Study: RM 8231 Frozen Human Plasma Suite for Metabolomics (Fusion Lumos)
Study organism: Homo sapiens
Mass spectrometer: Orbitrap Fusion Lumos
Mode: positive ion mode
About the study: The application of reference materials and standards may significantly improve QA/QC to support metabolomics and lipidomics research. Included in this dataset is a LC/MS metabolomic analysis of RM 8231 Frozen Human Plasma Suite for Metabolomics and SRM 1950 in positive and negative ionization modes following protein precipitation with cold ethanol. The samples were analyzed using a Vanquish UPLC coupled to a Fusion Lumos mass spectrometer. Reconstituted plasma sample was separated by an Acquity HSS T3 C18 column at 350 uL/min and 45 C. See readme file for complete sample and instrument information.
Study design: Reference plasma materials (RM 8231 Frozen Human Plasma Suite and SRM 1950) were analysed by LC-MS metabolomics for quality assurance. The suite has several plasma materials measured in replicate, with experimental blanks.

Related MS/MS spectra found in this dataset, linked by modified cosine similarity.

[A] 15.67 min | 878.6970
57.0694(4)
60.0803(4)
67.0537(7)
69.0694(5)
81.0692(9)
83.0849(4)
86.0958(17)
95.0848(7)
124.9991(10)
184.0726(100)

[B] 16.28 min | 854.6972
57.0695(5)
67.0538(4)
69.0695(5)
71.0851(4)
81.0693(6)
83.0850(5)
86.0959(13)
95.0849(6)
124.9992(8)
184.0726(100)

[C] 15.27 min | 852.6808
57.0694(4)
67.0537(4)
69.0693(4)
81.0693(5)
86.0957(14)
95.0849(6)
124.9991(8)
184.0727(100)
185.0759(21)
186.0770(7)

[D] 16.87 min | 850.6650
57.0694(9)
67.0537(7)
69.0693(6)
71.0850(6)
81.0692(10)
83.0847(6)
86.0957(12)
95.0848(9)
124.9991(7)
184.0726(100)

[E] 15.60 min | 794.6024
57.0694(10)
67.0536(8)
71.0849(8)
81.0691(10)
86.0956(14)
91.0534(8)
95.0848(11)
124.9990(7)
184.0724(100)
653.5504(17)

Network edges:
A = B +C2 (23.9998)
B = C +H2 (2.0164)
B = D +H4 (4.0322)
A = E +C6H12 (84.0947)

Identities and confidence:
B: Peaks explained: 184.0726 C5H15NO4P+, 124.9992 C2H6O4P+, 86.0959 C5H12N+. [M+H]+ of PC O-42:3, C50H96NO7P (rule-based lipid annotation).
A: Main product ions: 184.0726 C5H15NO4P+, 124.9991 C2H6O4P+, 95.0848 C7H11+, 86.0958 C5H12N+, 81.0692 C6H9+, 67.0537 C5H7+. Level 3: PC O-44:5 | C52H96NO7P | [M+H]+.
C: Fragments: 184.0727 C5H15NO4P+, 124.9991 C2H6O4P+, 95.0849 C7H11+, 86.0957 C5H12N+, 81.0693 C6H9+, 57.0694 C4H9+. Level 3: PC O-42:4 | C50H94NO7P | [M+H]+.
D: Fragments: 184.0726 C5H15NO4P+, 86.0957 C5H12N+, 81.0692 C6H9+. [M+H]+ of PC O-42:5, C50H92NO7P (rule-based lipid annotation).
E: Level 3: PC O-38:5 | C46H84NO7P | [M+H]+.
